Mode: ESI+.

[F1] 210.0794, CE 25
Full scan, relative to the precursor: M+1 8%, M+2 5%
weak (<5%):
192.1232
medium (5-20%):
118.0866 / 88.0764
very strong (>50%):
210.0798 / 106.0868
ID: Tentative composition C7H16NO4S+. Retention time: 45 s.
Assigned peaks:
88.0764 = C4H10NO+
106.0868 = C4H12NO2+
118.0866 = C5H12NO2+ (loss of C2H4O2S)
210.0798 = C7H16NO4S+ (precursor)

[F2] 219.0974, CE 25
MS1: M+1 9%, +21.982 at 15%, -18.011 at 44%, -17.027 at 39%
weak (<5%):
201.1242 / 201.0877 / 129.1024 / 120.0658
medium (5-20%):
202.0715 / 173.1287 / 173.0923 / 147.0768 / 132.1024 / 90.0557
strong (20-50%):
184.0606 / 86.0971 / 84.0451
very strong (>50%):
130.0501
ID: C8H15N2O5+; most likely C8H14N2O5 as [M+H]+. No structure assigned. Class: Carboxylic acids and derivatives. Retention time: 45 s.
Assigned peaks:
84.0451 = C4H6NO+
86.0971 = C5H12N+
90.0557 = C3H8NO2+
120.0658 = C4H10NO3+ (loss of C4H5NO2)
129.1024 = C6H13N2O+ (loss of C2H2O4)
130.0501 = C5H8NO3+ (loss of C3H7NO2)
132.1024 = C6H14NO2+ (loss of C2HNO3)
147.0768 = C5H11N2O3+ (loss of C3H4O2)
173.0923 = C7H13N2O3+ (loss of CH2O2)
184.0606 = C8H10NO4+ (loss of H2O + NH3)
201.0877 = C8H13N2O4+ (loss of H2O)
202.0715 = C8H12NO5+ (loss of NH3)
Chance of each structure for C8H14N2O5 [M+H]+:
N-lactoylglutamine, CC(O)C(=O)NC(CCC(N)=O)C(=O)O, p=0.40
Alanine glutamate, CC(N)C(=O)NC(CCC(=O)O)C(=O)O, p=0.13
something else, p=0.47

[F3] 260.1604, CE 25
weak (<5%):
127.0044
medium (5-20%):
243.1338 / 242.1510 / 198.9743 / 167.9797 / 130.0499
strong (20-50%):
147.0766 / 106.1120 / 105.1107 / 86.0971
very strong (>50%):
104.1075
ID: C11H22N3O4+; most likely C11H21N3O4 as [M+H]+. No structure assigned. Class: Carboxylic acids and derivatives. Retention time: 46 s.
Assigned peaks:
86.0971 = C5H12N+
104.1075 = C5H14NO+
130.0499 = C5H8NO3+
147.0766 = C5H11N2O3+
242.1510 = C11H20N3O3+ (loss of H2O)

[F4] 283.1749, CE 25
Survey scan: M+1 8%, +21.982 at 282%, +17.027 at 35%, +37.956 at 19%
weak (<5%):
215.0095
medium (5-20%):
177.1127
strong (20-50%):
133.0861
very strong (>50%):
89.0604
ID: C12H26O7, seen as [M+H]+. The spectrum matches Hexaethylene glycol, OCCOCCOCCOCCOCCOCCO (MSI level 2). Class: Organic oxygen compounds > Organooxygen compounds. Retention time: 48 s.
Assigned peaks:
89.0604 = C4H9O2+
133.0861 = C6H13O3+
177.1127 = C8H17O4+

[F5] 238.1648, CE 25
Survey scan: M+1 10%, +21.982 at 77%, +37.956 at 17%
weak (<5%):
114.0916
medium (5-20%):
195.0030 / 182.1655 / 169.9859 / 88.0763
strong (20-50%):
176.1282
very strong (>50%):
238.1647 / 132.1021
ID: C10H24NO5+; most likely C10H23NO5 as [M+H]+. No structure assigned. Retention time: 49 s.
Assigned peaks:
88.0763 = C4H10NO+
114.0916 = C6H12NO+
132.1021 = C6H14NO2+
176.1282 = C8H18NO3+ (loss of C2H6O2)
238.1647 = C10H24NO5+ (precursor)
Chance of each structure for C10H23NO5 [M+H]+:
OCCOCCOCCN(CCO)CCO, p=0.12
OCCOCCNCCOCCOCCO, p=0.09
something else, p=0.79

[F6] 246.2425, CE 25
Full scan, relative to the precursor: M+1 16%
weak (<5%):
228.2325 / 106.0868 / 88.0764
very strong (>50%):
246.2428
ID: The ion is C14H32NO2+. Retention time: 56 s.
Assigned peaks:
228.2325 = C14H30NO+ (loss of H2O)
246.2428 = C14H32NO2+ (precursor)

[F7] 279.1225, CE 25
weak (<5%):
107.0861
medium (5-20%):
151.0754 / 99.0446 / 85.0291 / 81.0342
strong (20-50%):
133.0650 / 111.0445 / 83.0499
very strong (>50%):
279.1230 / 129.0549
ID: The ion is C15H19O5+. Retention time: 59 s.
Assigned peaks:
81.0342 = C5H5O+
83.0499 = C5H7O+
85.0291 = C4H5O2+
99.0446 = C5H7O2+
107.0861 = C8H11+
111.0445 = C6H7O2+
129.0549 = C6H9O3+
133.0650 = C9H9O+
151.0754 = C9H11O2+
279.1230 = C15H19O5+ (precursor)

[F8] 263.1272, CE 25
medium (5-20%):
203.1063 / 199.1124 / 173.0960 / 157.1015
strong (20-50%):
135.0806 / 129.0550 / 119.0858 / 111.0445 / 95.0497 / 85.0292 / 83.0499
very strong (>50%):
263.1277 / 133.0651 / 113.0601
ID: The ion is C15H19O4+. Retention time: 62 s.
Assigned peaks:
83.0499 = C5H7O+
85.0292 = C4H5O2+
95.0497 = C6H7O+
111.0445 = C6H7O2+
113.0601 = C6H9O2+
119.0858 = C9H11+
129.0550 = C6H9O3+
133.0651 = C9H9O+
135.0806 = C9H11O+
157.1015 = C12H13+
173.0960 = C12H13O+ (loss of C3H6O3)
199.1124 = C14H15O+ (loss of CH2O2 + H2O)
263.1277 = C15H19O4+ (precursor)

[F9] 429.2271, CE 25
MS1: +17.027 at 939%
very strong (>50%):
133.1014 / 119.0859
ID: The ion is C25H33O6+. Retention time: 66 s.
Assigned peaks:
119.0859 = C9H11+
133.1014 = C10H13+

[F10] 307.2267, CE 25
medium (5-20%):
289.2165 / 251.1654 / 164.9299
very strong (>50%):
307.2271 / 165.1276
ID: The ion is C19H31O3+. Retention time: 71 s.
Assigned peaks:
165.1276 = C11H17O+
251.1654 = C15H23O3+ (loss of C4H8)
307.2271 = C19H31O3+ (precursor)
Chance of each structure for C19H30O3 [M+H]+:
Oxandrolone, CC12COC(=O)CC1CCC1C2CCC2(C)C1CCC2(C)O, p=0.34
something else, p=0.66

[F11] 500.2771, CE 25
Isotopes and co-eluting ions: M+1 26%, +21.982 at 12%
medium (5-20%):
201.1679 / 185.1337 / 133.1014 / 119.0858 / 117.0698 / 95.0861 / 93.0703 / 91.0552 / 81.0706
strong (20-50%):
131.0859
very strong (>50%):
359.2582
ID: Level 3: LPE 20:5 | C25H42NO7P | [M+H]+. Retention time: 74 s.
Assigned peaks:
81.0706 = C6H9+
91.0552 = C7H7+
93.0703 = C7H9+
95.0861 = C7H11+
117.0698 = C9H9+
119.0858 = C9H11+
131.0859 = C10H11+
133.1014 = C10H13+
185.1337 = C14H17+

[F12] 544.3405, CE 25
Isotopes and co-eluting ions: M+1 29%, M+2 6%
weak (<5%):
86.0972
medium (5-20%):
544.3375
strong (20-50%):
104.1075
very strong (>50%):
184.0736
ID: Lipid: LPC 20:4 (C28H50NO7P, [M+H]+). Retention time: 86 s.
Assigned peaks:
86.0972 = C5H12N+
104.1075 = C5H14NO+
184.0736 = C5H15NO4P+
544.3375 = C28H51NO7P+ (precursor)

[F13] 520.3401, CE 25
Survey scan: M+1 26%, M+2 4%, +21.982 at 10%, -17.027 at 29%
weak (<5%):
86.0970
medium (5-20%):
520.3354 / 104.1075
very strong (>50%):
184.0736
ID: LPC 18:2, C26H50NO7P, [M+H]+; lysophosphatidylcholine by its class-specific fragments. Retention time: 87 s.
Assigned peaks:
86.0970 = C5H12N+
104.1075 = C5H14NO+
184.0736 = C5H15NO4P+

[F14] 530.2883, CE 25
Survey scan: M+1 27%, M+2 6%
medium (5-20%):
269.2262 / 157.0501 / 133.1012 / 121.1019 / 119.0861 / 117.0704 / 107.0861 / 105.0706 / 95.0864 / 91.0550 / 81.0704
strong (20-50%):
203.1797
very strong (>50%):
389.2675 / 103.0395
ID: The ion is C26H45NO8P+. Class: Glycerophospholipids. Retention time: 90 s.
Assigned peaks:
81.0704 = C6H9+
91.0550 = C7H7+
95.0864 = C7H11+
103.0395 = C4H7O3+
105.0706 = C8H9+
107.0861 = C8H11+
117.0704 = C9H9+
119.0861 = C9H11+
121.1019 = C9H13+
133.1012 = C10H13+
157.0501 = C7H9O4+
203.1797 = C15H23+

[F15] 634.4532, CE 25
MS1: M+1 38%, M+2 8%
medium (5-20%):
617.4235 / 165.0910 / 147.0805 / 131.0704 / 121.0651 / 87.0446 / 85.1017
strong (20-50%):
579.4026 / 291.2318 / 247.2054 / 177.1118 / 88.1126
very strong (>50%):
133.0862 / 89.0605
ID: The ion is C33H64NO10+. Retention time: 91 s.
Assigned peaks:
85.1017 = C6H13+
87.0446 = C4H7O2+
89.0605 = C4H9O2+
121.0651 = C8H9O+
131.0704 = C6H11O3+
133.0862 = C6H13O3+
147.0805 = C10H11O+
165.0910 = C10H13O2+

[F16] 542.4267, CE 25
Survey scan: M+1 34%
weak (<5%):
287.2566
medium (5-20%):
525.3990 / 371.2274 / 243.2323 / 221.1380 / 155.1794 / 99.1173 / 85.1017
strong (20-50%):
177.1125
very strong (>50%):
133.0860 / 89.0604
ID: C27H60NO9+; most likely C27H56O9 as [M+NH4]+. No structure assigned. Class: Organooxygen compounds. Retention time: 92 s.
Assigned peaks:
85.1017 = C6H13+
89.0604 = C4H9O2+
99.1173 = C7H15+
133.0860 = C6H13O3+
155.1794 = C11H23+
177.1125 = C8H17O4+
243.2323 = C15H31O2+
Chance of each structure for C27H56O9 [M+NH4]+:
CCCCCCCCCCCOCCOCCOCCOCCOCCOCCOCCOCCO, p=0.18
CCCCCCCCCC(C)OCCOCCOCCOCCOCCOCCOCCOCCO (in silico), p=0.10
CCCCCCCCC(CC)OCCOCCOCCOCCOCCOCCOCCOCCO (in silico), p=0.04
something else, p=0.68

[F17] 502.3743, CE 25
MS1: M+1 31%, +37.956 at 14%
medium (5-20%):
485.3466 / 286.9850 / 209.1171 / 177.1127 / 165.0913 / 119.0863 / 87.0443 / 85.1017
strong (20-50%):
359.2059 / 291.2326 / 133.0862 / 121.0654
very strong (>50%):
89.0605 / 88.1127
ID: The ion is C27H52NO7+. Class: Benzene and substituted derivatives. Retention time: 95 s.
Assigned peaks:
85.1017 = C6H13+
87.0443 = C4H7O2+
119.0863 = C9H11+
121.0654 = C8H9O+
165.0913 = C10H13O2+

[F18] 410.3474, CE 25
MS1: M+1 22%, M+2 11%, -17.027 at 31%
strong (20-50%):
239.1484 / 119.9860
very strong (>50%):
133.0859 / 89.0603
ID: C21H48NO6+; most likely C21H44O6 as [M+NH4]+. No structure assigned. Class: Organooxygen compounds. Retention time: 99 s.
Chance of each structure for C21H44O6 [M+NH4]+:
2-[2-[2-[2-(2-undecoxyethoxy)ethoxy]ethoxy]ethoxy]ethanol, CCCCCCCCCCCOCCOCCOCCOCCOCCO, p=0.46
something else, p=0.54

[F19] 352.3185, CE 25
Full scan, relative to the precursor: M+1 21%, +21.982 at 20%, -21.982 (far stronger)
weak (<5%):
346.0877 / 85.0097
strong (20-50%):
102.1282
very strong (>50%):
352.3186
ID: The ion is C20H43NNaO2+. This ion alone may not settle the call. Retention time: 100 s.
Assigned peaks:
102.1282 = C6H16N+
352.3186 = C20H43NNaO2+ (precursor)

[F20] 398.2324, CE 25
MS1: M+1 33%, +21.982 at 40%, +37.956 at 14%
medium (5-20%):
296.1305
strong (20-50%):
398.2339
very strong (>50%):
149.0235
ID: The ion is C24H32NO4+. Class: Benzene and substituted derivatives. Retention time: 101 s.
Assigned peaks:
149.0235 = C8H5O3+
296.1305 = C18H18NO3+
398.2339 = C24H32NO4+ (precursor)

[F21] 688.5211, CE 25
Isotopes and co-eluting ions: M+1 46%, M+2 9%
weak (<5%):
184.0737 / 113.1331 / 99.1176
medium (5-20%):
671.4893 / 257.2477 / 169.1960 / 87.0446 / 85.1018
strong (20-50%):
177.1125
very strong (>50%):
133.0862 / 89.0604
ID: C34H74NO12+; most likely C34H70O12 as [M+NH4]+. No structure assigned. Class: Organooxygen compounds. Retention time: 101 s.
Assigned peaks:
85.1018 = C6H13+
87.0446 = C4H7O2+
89.0604 = C4H9O2+
99.1176 = C7H15+
113.1331 = C8H17+
133.0862 = C6H13O3+
169.1960 = C12H25+
177.1125 = C8H17O4+
Chance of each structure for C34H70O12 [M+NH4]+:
CCCCCCCCCCCCOCCOCCOCCOCCOCCOCCOCCOCCOCCOCCOCCO, p=0.46
CCCCCCCCCCOCC(C)OCC(C)OCCOCCOCCOCCOCCOCCOCCOCCOCCO (in silico), p=0.06
something else, p=0.48

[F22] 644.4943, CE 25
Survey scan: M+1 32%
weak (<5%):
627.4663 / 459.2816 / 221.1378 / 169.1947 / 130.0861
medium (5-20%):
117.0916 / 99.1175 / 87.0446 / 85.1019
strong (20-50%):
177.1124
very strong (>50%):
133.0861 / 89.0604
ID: Level 3: related to the [M+NH4]+ ion of Polidocanol, CCCCCCCCCCCCOCCOCCOCCOCCOCCOCCOCCOCCOCCO, with +C2H4O (+44.0262 Da). (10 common, 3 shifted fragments) So [M+NH4]+ of C32H66O11. The formula is firmer than the structure. Retention time: 103 s.
Assigned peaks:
85.1019 = C6H13+
87.0446 = C4H7O2+
89.0604 = C4H9O2+
99.1175 = C7H15+
117.0916 = C6H13O2+
133.0861 = C6H13O3+
177.1124 = C8H17O4+
459.2816 = C20H43O11+

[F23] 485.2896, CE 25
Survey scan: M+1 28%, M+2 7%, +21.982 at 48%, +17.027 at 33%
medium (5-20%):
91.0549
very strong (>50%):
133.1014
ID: [M+H]+ of C29H40O6; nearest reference c1(C2OC(CCC)C3OC(c4ccc(CCC)cc4)OC(C(O)CO)C3O2)ccc(CCC)cc1, or a close isomer. Belongs to Benzenoids / Benzene and substituted derivatives. Retention time: 106 s.
Assigned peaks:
91.0549 = C7H7+
133.1014 = C10H13+

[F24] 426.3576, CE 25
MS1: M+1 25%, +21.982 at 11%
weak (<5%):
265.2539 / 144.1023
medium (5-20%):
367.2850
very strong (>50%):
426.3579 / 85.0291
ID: The ion is C25H48NO4+. Class: Fatty Acyls. Retention time: 113 s.
Assigned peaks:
85.0291 = C4H5O2+
144.1023 = C7H14NO2+
265.2539 = C18H33O+
367.2850 = C22H39O4+ (loss of C3H9N)
426.3579 = C25H48NO4+ (precursor)

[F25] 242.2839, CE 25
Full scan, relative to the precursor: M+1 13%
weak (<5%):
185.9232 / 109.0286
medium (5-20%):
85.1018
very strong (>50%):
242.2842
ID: The ion is C16H36N+. Class: Organonitrogen compounds. Retention time: 116 s.
Assigned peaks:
85.1018 = C6H13+
242.2842 = C16H36N+ (precursor)

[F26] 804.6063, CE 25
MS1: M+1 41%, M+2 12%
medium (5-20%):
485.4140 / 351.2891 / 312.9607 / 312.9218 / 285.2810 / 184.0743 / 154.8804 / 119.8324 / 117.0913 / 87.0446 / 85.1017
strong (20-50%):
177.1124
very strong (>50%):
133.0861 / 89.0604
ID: C40H86NO14+; most likely C40H82O14 as [M+NH4]+. No structure assigned. Class: Organooxygen compounds. Retention time: 135 s.
Assigned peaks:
85.1017 = C6H13+
87.0446 = C4H7O2+
89.0604 = C4H9O2+
117.0913 = C6H13O2+
133.0861 = C6H13O3+
177.1124 = C8H17O4+
285.2810 = C18H37O2+
Chance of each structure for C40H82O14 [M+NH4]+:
CCCCCCCCCCCCCCOCCOCCOCCOCCOCCOCCOCCOCCOCCOCCOCCOCCOCCO, p=0.49
something else, p=0.51

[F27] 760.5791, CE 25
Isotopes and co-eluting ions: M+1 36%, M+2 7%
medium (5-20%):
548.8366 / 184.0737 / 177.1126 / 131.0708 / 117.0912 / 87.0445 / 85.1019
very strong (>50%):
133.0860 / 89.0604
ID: C38H82NO13+; most likely C38H78O13 as [M+NH4]+. No structure assigned. Class: Organooxygen compounds. Retention time: 138 s.
Assigned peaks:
85.1019 = C6H13+
87.0445 = C4H7O2+
89.0604 = C4H9O2+
117.0912 = C6H13O2+
131.0708 = C6H11O3+
133.0860 = C6H13O3+
177.1126 = C8H17O4+
184.0737 = C9H12O4+•
Chance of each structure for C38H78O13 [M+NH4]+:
CCCCCCCCCCCCCCOCCOCCOCCOCCOCCOCCOCCOCCOCCOCCOCCOCCO, p=0.30
something else, p=0.70

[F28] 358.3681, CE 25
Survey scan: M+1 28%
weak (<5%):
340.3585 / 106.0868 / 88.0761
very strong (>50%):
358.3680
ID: The ion is C22H48NO2+. Retention time: 138 s.
Assigned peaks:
340.3585 = C22H46NO+ (loss of H2O)
358.3680 = C22H48NO2+ (precursor)

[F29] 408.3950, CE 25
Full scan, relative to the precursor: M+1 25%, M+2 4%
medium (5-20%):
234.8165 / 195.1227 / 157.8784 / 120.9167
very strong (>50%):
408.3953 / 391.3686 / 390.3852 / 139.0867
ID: The ion is C25H50N3O+. Retention time: 163 s.
Assigned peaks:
139.0867 = C7H11N2O+
390.3852 = C25H48N3+ (loss of H2O)
408.3953 = C25H50N3O+ (precursor)

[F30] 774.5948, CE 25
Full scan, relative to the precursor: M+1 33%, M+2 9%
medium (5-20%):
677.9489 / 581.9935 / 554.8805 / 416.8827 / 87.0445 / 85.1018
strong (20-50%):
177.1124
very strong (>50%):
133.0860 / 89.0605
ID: C39H84NO13+; most likely C39H80O13 as [M+NH4]+. No structure assigned. Class: Organooxygen compounds. Retention time: 166 s.
Assigned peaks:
85.1018 = C6H13+
87.0445 = C4H7O2+
89.0605 = C4H9O2+
133.0860 = C6H13O3+
177.1124 = C8H17O4+
Chance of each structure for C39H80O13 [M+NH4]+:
CCCCCCCCCCCCCCCOCCOCCOCCOCCOCCOCCOCCOCCOCCOCCOCCOCCO, p=0.49
something else, p=0.51

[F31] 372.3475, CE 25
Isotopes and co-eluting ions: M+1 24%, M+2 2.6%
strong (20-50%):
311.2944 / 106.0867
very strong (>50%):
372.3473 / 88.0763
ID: C22H46NO3+; most likely C22H45NO3 as [M+H]+. No structure assigned. Class: Fatty Acyls. Retention time: 169 s.
Assigned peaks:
88.0763 = C4H10NO+
106.0867 = C4H12NO2+
372.3473 = C22H46NO3+ (precursor)
Chance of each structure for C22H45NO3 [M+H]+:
N,N-bis(2-hydroxyethyl)octadecanamide, CCCCCCCCCCCCCCCCCC(=O)N(CCO)CCO, p=0.28
2-(2-hydroxyethylamino)ethyl octadecanoate, CCCCCCCCCCCCCCCCCC(=O)OCCNCCO, p=0.24
something else, p=0.48

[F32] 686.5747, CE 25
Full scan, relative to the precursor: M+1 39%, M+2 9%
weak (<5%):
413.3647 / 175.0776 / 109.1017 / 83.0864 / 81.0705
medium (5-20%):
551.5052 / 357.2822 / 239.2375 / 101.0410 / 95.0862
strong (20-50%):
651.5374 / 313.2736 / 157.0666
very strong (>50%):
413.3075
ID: Head-group and chain ions give diacylglycerol: DG 16:0_24:6, C43H72O5, [M+NH4]+. Retention time: 169 s.
Assigned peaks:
81.0705 = C6H9+
83.0864 = C6H11+
95.0862 = C7H11+
109.1017 = C8H13+
239.2375 = C16H31O+
413.3075 = C27H41O3+
413.3647 = C25H49O4+
551.5052 = C35H67O4+
651.5374 = C43H71O4+ (loss of H2O + NH3)

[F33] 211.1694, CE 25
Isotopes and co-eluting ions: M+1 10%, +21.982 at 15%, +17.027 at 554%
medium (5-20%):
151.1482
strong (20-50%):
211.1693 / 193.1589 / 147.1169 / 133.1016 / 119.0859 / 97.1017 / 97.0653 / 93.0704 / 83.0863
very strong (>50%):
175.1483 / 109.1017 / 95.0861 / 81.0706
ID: The ion is C13H23O2+. Retention time: 171 s.
Assigned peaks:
81.0706 = C6H9+
83.0863 = C6H11+
93.0704 = C7H9+
95.0861 = C7H11+
97.0653 = C6H9O+
97.1017 = C7H13+
109.1017 = C8H13+
133.1016 = C10H13+ (loss of C3H10O2)
147.1169 = C11H15+ (loss of C2H8O2)
151.1482 = C11H19+ (loss of C2H4O2)
175.1483 = C13H19+ (loss of 2 H2O)
193.1589 = C13H21O+ (loss of H2O)
211.1693 = C13H23O2+ (precursor)

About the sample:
MS platform: Thermo Q Exactive Orbitrap
Method: positive ion mode
Run type: pooled QC
This injection: sample source: Renal cancer cells (RCC4) Factor Value[Ion; material: Renal cancer cells (RCC4)
Project: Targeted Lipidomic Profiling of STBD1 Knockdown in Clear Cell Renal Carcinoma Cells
